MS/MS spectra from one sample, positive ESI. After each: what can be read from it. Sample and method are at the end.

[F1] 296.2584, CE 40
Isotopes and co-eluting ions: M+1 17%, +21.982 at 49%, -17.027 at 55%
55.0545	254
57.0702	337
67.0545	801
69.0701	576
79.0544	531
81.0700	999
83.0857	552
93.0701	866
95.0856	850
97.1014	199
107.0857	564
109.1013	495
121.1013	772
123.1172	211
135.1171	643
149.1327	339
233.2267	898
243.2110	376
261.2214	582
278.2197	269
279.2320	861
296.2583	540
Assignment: The ion is C18H34NO2+. Estimated probability 0.99. Elutes at 8.9 min.
Annotated peaks: 55.0545: C4H7+; 57.0702: C4H9+; 67.0545: C5H7+; 69.0701: C5H9+; 79.0544: C6H7+; 81.0700: C6H9+; 83.0857: C6H11+; 93.0701: C7H9+; 95.0856: C7H11+; 97.1014: C7H13+; 107.0857: C8H11+; 109.1013: C8H13+; 121.1013: C9H13+; 123.1172: C9H15+; 135.1171: C10H15+; 149.1327: C11H17+; 233.2267: C17H29+ (loss of CH5NO2); 243.2110: C18H27+ (loss of 2 H2O + NH3); 261.2214: C18H29O+ (loss of H2O + NH3); 279.2320: C18H31O2+ (loss of NH3); 296.2583: C18H34NO2+ (precursor)

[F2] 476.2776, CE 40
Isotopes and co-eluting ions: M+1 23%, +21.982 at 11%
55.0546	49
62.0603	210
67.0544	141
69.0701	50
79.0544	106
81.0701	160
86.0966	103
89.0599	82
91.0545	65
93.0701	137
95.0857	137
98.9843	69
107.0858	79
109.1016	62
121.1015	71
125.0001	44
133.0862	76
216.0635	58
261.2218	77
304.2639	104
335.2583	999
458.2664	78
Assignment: Level 3: LPE 18:3 | C23H42NO7P | [M+H]+. Elutes at 9.2 min.
Annotated peaks: 55.0546: C4H7+; 62.0603: C2H8NO+; 67.0544: C5H7+; 69.0701: C5H9+; 79.0544: C6H7+; 81.0701: C6H9+; 89.0599: C4H9O2+; 91.0545: C7H7+; 93.0701: C7H9+; 95.0857: C7H11+; 98.9843: H4O4P+; 107.0858: C8H11+; 109.1016: C8H13+; 121.1015: C9H13+; 133.0862: C6H13O3+; 216.0635: C5H15NO6P+; 261.2218: C18H29O+; 304.2639: C20H34NO+; 335.2583: C21H35O3+; 458.2664: C23H41NO6P+ (loss of H2O)

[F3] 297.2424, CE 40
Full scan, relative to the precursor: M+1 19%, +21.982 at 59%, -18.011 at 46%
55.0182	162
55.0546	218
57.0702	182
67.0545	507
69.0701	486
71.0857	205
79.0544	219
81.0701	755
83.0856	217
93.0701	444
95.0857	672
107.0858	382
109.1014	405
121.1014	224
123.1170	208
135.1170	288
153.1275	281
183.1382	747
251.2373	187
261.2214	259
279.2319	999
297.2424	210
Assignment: The ion is C18H33O3+. Estimated probability 1.00. Elutes at 9.1 min.
Annotated peaks: 55.0182: C3H3O+; 55.0546: C4H7+; 57.0702: C4H9+; 67.0545: C5H7+; 69.0701: C5H9+; 71.0857: C5H11+; 79.0544: C6H7+; 81.0701: C6H9+; 83.0856: C6H11+; 93.0701: C7H9+; 95.0857: C7H11+; 107.0858: C8H11+; 109.1014: C8H13+; 121.1014: C9H13+; 123.1170: C9H15+; 135.1170: C10H15+; 153.1275: C10H17O+; 183.1382: C11H19O2+; 251.2373: C17H31O+ (loss of CH2O2); 261.2214: C18H29O+ (loss of 2 H2O); 279.2319: C18H31O2+ (loss of H2O); 297.2424: C18H33O3+ (precursor)

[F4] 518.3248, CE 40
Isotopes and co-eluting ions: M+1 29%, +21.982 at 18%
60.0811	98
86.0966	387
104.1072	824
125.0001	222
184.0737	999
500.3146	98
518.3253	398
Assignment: Level 3: LPC 18:3 | C26H48NO7P | [M+H]+. The chain is known only by its carbons and double bonds. Elutes at 9.2 min.
Annotated peaks: 60.0811: C3H10N+; 86.0966: C5H12N+; 104.1072: C5H14NO+; 125.0001: C2H6O4P+; 184.0737: C5H15NO4P+; 500.3146: C26H47NO6P+ (loss of H2O); 518.3253: C26H49NO7P+ (precursor)

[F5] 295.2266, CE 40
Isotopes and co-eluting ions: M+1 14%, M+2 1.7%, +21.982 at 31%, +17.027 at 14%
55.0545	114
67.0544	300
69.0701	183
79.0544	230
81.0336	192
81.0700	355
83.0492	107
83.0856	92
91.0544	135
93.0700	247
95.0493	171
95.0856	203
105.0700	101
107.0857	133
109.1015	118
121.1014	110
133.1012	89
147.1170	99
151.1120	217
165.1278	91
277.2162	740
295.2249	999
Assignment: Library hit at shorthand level: FA 18:3;O | C18H30O3 | [M+H]+. Elutes at 8.9 min.
Annotated peaks: 55.0545: C4H7+; 67.0544: C5H7+; 69.0701: C5H9+; 79.0544: C6H7+; 81.0336: C5H5O+; 81.0700: C6H9+; 83.0492: C5H7O+; 83.0856: C6H11+; 91.0544: C7H7+; 93.0700: C7H9+; 95.0493: C6H7O+; 95.0856: C7H11+; 105.0700: C8H9+; 107.0857: C8H11+; 109.1015: C8H13+; 121.1014: C9H13+; 133.1012: C10H13+; 147.1170: C11H15+; 151.1120: C10H15O+; 165.1278: C11H17O+; 277.2162: C18H29O2+ (loss of H2O); 295.2249: C18H31O3+ (precursor)

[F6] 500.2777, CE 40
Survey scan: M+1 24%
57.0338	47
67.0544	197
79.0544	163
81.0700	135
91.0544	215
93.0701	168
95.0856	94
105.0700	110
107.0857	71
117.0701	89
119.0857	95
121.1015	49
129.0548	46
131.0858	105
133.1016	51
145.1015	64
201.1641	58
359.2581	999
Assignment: Fragments are those of a lysophosphatidylethanolamine. Mass fits LPE 20:5, C25H42NO7P, as [M+H]+. Elutes at 9.0 min.
Annotated peaks: 57.0338: C3H5O+; 67.0544: C5H7+; 79.0544: C6H7+; 81.0700: C6H9+; 91.0544: C7H7+; 93.0701: C7H9+; 95.0856: C7H11+; 105.0700: C8H9+; 107.0857: C8H11+; 117.0701: C9H9+; 119.0857: C9H11+; 121.1015: C9H13+; 129.0548: C6H9O3+; 131.0858: C10H11+; 133.1016: C10H13+; 145.1015: C11H13+; 201.1641: C15H21+; 359.2581: C23H35O3+

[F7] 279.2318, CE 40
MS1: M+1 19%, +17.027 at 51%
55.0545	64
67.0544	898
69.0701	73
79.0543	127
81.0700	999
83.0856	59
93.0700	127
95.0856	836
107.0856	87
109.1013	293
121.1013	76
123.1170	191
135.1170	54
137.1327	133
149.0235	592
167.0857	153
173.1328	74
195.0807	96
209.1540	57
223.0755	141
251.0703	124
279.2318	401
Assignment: The ion is C18H31O2+. Estimated probability 1.00. Elutes at 8.8 min.
Annotated peaks: 55.0545: C4H7+; 67.0544: C5H7+; 69.0701: C5H9+; 79.0543: C6H7+; 81.0700: C6H9+; 83.0856: C6H11+; 93.0700: C7H9+; 95.0856: C7H11+; 107.0856: C8H11+; 109.1013: C8H13+; 121.1013: C9H13+; 123.1170: C9H15+; 135.1170: C10H15+; 137.1327: C10H17+; 209.1540: C13H21O2+ (loss of C5H10); 279.2318: C18H31O2+ (precursor)

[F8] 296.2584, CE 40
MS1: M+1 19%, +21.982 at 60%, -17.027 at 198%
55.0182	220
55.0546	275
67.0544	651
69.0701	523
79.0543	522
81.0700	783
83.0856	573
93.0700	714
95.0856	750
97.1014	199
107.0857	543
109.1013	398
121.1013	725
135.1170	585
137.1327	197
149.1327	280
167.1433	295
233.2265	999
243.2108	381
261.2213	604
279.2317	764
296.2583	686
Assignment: The ion is C18H34NO2+. Estimated probability 0.98. Elutes at 8.8 min.
Annotated peaks: 55.0182: C3H3O+; 55.0546: C4H7+; 67.0544: C5H7+; 69.0701: C5H9+; 79.0543: C6H7+; 81.0700: C6H9+; 83.0856: C6H11+; 93.0700: C7H9+; 95.0856: C7H11+; 97.1014: C7H13+; 107.0857: C8H11+; 109.1013: C8H13+; 121.1013: C9H13+; 135.1170: C10H15+; 137.1327: C10H17+; 149.1327: C11H17+; 167.1433: C11H19O+; 233.2265: C17H29+ (loss of CH5NO2); 243.2108: C18H27+ (loss of 2 H2O + NH3); 261.2213: C18H29O+ (loss of H2O + NH3); 279.2317: C18H31O2+ (loss of NH3); 296.2583: C18H34NO2+ (precursor)

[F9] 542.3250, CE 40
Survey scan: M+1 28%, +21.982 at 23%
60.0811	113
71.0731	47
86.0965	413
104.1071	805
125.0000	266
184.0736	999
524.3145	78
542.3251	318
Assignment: lysophosphatidylcholine; LPC 20:5; C28H48NO7P; [M+H]+. Elutes at 9.1 min.
Annotated peaks: 60.0811: C3H10N+; 86.0965: C5H12N+; 104.1071: C5H14NO+; 125.0000: C2H6O4P+; 184.0736: C5H15NO4P+; 524.3145: C28H47NO6P+ (loss of H2O); 542.3251: C28H49NO7P+ (precursor)

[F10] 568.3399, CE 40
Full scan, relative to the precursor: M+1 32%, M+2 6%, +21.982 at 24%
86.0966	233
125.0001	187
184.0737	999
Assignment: [M+H]+ of LPC 22:6, C30H50NO7P (rule-based lipid annotation). Double-bond position and branching are not determined. Elutes at 9.2 min.
Annotated peaks: 86.0966: C5H12N+; 125.0001: C2H6O4P+; 184.0737: C5H15NO4P+

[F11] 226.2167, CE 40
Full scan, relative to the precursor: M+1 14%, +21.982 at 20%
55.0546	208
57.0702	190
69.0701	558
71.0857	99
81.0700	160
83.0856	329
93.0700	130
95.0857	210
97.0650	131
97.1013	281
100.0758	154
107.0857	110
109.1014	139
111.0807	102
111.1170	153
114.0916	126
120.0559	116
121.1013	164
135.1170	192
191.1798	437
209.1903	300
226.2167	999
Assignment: Level 3: related to FA 18:1 amide, with -C4H8 (-56.0626 Da). (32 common, 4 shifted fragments) Ion C14H28NO+, neutral C14H27NO. Likely change: C4H8 fewer (shorter chain). Elutes at 8.9 min.
Annotated peaks: 55.0546: C4H7+; 57.0702: C4H9+; 69.0701: C5H9+; 71.0857: C5H11+; 81.0700: C6H9+; 83.0856: C6H11+; 93.0700: C7H9+; 95.0857: C7H11+; 97.0650: C6H9O+; 97.1013: C7H13+; 100.0758: C5H10NO+; 107.0857: C8H11+; 109.1014: C8H13+; 111.0807: C7H11O+; 111.1170: C8H15+; 114.0916: C6H12NO+; 121.1013: C9H13+; 191.1798: C14H23+ (loss of H2O + NH3); 209.1903: C14H25O+ (loss of NH3); 226.2167: C14H28NO+ (precursor)

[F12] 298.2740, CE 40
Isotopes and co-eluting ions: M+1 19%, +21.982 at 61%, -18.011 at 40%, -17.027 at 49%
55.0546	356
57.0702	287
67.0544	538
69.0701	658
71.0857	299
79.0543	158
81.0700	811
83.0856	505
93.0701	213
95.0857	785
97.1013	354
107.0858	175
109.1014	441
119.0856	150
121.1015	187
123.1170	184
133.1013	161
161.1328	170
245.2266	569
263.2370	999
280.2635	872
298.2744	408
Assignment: The ion is C18H36NO2+. Estimated probability 1.00. Elutes at 9.0 min.
Annotated peaks: 55.0546: C4H7+; 57.0702: C4H9+; 67.0544: C5H7+; 69.0701: C5H9+; 71.0857: C5H11+; 79.0543: C6H7+; 81.0700: C6H9+; 83.0856: C6H11+; 93.0701: C7H9+; 95.0857: C7H11+; 97.1013: C7H13+; 107.0858: C8H11+; 109.1014: C8H13+; 119.0856: C9H11+; 121.1015: C9H13+; 123.1170: C9H15+; 133.1013: C10H13+; 161.1328: C12H17+; 245.2266: C18H29+ (loss of 2 H2O + NH3); 263.2370: C18H31O+ (loss of H2O + NH3); 280.2635: C18H34NO+ (loss of H2O); 298.2744: C18H36NO2+ (precursor)

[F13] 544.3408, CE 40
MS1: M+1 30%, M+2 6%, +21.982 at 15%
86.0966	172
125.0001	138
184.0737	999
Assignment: Level 3: LPC 20:4 | C28H50NO7P | [M+H]+. Elutes at 9.2 min.
Annotated peaks: 86.0966: C5H12N+; 125.0001: C2H6O4P+; 184.0737: C5H15NO4P+

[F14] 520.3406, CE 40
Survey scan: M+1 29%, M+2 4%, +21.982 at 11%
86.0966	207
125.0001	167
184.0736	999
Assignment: Lipid: LPC 18:2 (C26H50NO7P, [M+H]+). Elutes at 9.2 min.
Annotated peaks: 86.0966: C5H12N+; 125.0001: C2H6O4P+; 184.0736: C5H15NO4P+

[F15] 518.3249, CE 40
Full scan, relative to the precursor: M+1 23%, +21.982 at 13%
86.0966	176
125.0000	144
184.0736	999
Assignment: [M+H]+ of LPC 18:3, C26H48NO7P (rule-based lipid annotation). The chain is known only by its carbons and double bonds. Elutes at 9.0 min.
Annotated peaks: 86.0966: C5H12N+; 125.0000: C2H6O4P+; 184.0736: C5H15NO4P+

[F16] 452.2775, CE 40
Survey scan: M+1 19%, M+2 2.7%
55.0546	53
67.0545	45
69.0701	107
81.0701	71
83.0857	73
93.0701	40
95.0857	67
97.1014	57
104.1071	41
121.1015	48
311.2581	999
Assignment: [M+H]+ of LPE 16:1, C21H42NO7P (rule-based lipid annotation). The chain is known only by its carbons and double bonds. Elutes at 9.1 min.
Annotated peaks: 55.0546: C4H7+; 67.0545: C5H7+; 69.0701: C5H9+; 81.0701: C6H9+; 83.0857: C6H11+; 93.0701: C7H9+; 95.0857: C7H11+; 97.1014: C7H13+; 121.1015: C9H13+; 311.2581: C19H35O3+

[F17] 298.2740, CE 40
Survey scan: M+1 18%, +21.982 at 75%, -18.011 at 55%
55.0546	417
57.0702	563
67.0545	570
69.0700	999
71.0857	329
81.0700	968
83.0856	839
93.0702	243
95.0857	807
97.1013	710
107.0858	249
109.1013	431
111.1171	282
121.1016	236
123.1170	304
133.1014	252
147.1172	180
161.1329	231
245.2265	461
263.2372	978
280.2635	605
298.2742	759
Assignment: The ion is C18H36NO2+. Estimated probability 1.00. Elutes at 8.9 min.
Annotated peaks: 55.0546: C4H7+; 57.0702: C4H9+; 67.0545: C5H7+; 69.0700: C5H9+; 71.0857: C5H11+; 81.0700: C6H9+; 83.0856: C6H11+; 93.0702: C7H9+; 95.0857: C7H11+; 97.1013: C7H13+; 107.0858: C8H11+; 109.1013: C8H13+; 111.1171: C8H15+; 121.1016: C9H13+; 123.1170: C9H15+; 133.1014: C10H13+; 147.1172: C11H15+; 161.1329: C12H17+; 245.2265: C18H29+ (loss of 2 H2O + NH3); 263.2372: C18H31O+ (loss of H2O + NH3); 280.2635: C18H34NO+ (loss of H2O); 298.2742: C18H36NO2+ (precursor)

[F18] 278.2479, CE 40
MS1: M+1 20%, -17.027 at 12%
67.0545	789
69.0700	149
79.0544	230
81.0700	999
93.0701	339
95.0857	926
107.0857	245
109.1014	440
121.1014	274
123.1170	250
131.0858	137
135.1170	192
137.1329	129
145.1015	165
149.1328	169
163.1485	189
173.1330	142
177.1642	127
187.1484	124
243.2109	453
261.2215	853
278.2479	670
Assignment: The ion is C18H32NO+. Likely class: Fatty Acyls. Estimated probability 0.98. Elutes at 8.7 min.
Annotated peaks: 67.0545: C5H7+; 69.0700: C5H9+; 79.0544: C6H7+; 81.0700: C6H9+; 93.0701: C7H9+; 95.0857: C7H11+; 107.0857: C8H11+; 109.1014: C8H13+; 121.1014: C9H13+; 123.1170: C9H15+; 131.0858: C10H11+; 135.1170: C10H15+; 137.1329: C10H17+; 145.1015: C11H13+; 149.1328: C11H17+; 163.1485: C12H19+; 177.1642: C13H21+; 243.2109: C18H27+ (loss of H2O + NH3); 261.2215: C18H29O+ (loss of NH3); 278.2479: C18H32NO+ (precursor)

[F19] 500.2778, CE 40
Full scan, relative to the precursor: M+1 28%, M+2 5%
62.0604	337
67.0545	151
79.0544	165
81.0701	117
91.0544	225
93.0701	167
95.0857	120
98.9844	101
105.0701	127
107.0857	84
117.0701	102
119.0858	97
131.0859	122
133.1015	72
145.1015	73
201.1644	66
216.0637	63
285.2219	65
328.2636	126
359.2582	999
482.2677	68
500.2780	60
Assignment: [M+H]+ of LPE 20:5, C25H42NO7P (rule-based lipid annotation). The chain is known only by its carbons and double bonds. Elutes at 9.1 min.
Annotated peaks: 62.0604: C2H8NO+; 67.0545: C5H7+; 79.0544: C6H7+; 81.0701: C6H9+; 91.0544: C7H7+; 93.0701: C7H9+; 95.0857: C7H11+; 98.9844: H4O4P+; 105.0701: C8H9+; 107.0857: C8H11+; 117.0701: C9H9+; 119.0858: C9H11+; 131.0859: C10H11+; 133.1015: C10H13+; 145.1015: C11H13+; 201.1644: C15H21+; 216.0637: C5H15NO6P+; 285.2219: C20H29O+; 328.2636: C22H34NO+; 359.2582: C23H35O3+; 482.2677: C25H41NO6P+ (loss of H2O); 500.2780: C25H43NO7P+ (precursor)

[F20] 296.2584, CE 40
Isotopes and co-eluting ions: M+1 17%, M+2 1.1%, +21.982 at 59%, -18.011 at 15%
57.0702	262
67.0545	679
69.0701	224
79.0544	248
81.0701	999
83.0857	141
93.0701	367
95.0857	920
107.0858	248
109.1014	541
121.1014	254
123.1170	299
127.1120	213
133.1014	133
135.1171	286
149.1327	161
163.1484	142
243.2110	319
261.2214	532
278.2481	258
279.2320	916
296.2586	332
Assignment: The ion is C18H34NO2+. Estimated probability 1.00. Elutes at 8.7 min.
Annotated peaks: 57.0702: C4H9+; 67.0545: C5H7+; 69.0701: C5H9+; 79.0544: C6H7+; 81.0701: C6H9+; 83.0857: C6H11+; 93.0701: C7H9+; 95.0857: C7H11+; 107.0858: C8H11+; 109.1014: C8H13+; 121.1014: C9H13+; 123.1170: C9H15+; 127.1120: C8H15O+; 133.1014: C10H13+; 135.1171: C10H15+; 149.1327: C11H17+; 163.1484: C12H19+; 243.2110: C18H27+ (loss of 2 H2O + NH3); 261.2214: C18H29O+ (loss of H2O + NH3); 278.2481: C18H32NO+ (loss of H2O); 279.2320: C18H31O2+ (loss of NH3); 296.2586: C18H34NO2+ (precursor)

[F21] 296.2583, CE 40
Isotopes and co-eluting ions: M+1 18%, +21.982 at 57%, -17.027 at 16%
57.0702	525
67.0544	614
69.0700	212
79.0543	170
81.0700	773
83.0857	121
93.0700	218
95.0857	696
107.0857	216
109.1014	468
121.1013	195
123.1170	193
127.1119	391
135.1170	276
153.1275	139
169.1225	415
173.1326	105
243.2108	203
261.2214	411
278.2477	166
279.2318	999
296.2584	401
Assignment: The ion is C18H34NO2+. Estimated probability 0.99. Elutes at 8.8 min.
Annotated peaks: 57.0702: C4H9+; 67.0544: C5H7+; 69.0700: C5H9+; 79.0543: C6H7+; 81.0700: C6H9+; 83.0857: C6H11+; 93.0700: C7H9+; 95.0857: C7H11+; 107.0857: C8H11+; 109.1014: C8H13+; 121.1013: C9H13+; 123.1170: C9H15+; 127.1119: C8H15O+; 135.1170: C10H15+; 153.1275: C10H17O+; 169.1225: C10H17O2+; 243.2108: C18H27+ (loss of 2 H2O + NH3); 261.2214: C18H29O+ (loss of H2O + NH3); 278.2477: C18H32NO+ (loss of H2O); 279.2318: C18H31O2+ (loss of NH3); 296.2584: C18H34NO2+ (precursor)

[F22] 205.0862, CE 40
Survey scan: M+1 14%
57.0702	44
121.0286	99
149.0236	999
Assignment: The ion is C12H13O3+. May be an in-source fragment. Estimated probability 1.00. Elutes at 8.7 min.
Annotated peaks: 57.0702: C4H9+; 121.0286: C7H5O2+ (loss of C5H8O); 149.0236: C8H5O3+ (loss of C4H8)

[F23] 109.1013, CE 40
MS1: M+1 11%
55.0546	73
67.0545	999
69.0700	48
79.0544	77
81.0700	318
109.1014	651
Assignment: The ion is C8H13+. May be an in-source fragment. Estimated probability 1.00. Elutes at 9.3 min.
Annotated peaks: 55.0546: C4H7+ (loss of C4H6); 67.0545: C5H7+ (loss of C3H6); 69.0700: C5H9+ (loss of C3H4); 79.0544: C6H7+ (loss of C2H6); 81.0700: C6H9+ (loss of C2H4); 109.1014: C8H13+ (precursor)

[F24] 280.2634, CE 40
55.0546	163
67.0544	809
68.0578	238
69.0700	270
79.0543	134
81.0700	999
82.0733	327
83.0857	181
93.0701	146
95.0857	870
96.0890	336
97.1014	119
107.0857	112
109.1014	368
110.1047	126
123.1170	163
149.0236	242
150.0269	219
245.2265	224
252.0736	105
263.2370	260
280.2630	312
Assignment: The ion is C18H34NO+. Estimated probability 0.95. Elutes at 8.8 min.
Annotated peaks: 55.0546: C4H7+; 67.0544: C5H7+; 69.0700: C5H9+; 79.0543: C6H7+; 81.0700: C6H9+; 83.0857: C6H11+; 93.0701: C7H9+; 95.0857: C7H11+; 97.1014: C7H13+; 107.0857: C8H11+; 109.1014: C8H13+; 123.1170: C9H15+; 245.2265: C18H29+ (loss of H2O + NH3); 263.2370: C18H31O+ (loss of NH3); 280.2630: C18H34NO+ (precursor)

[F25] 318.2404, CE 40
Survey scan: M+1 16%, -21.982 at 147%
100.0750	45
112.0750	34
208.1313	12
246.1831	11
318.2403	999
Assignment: The ion is C18H33NNaO2+. Another ion of the same compound would help confirm this. Estimated probability 0.97. Elutes at 8.8 min.
Annotated peaks: 100.0750: C5H10NO+; 112.0750: C6H10NO+; 208.1313: C10H19NNaO2+; 246.1831: C14H25NNaO+ (loss of C4H8O); 318.2403: C18H33NNaO2+ (precursor)

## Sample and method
Species: Mus musculus
MS platform: Thermo Q Exactive HF hybrid Orbitrap
This injection: method: positive mode, BEH C18; time: 2 days; treatment: cold exposure 4 C; genotype: wild type; material: brown adipose tissue
Data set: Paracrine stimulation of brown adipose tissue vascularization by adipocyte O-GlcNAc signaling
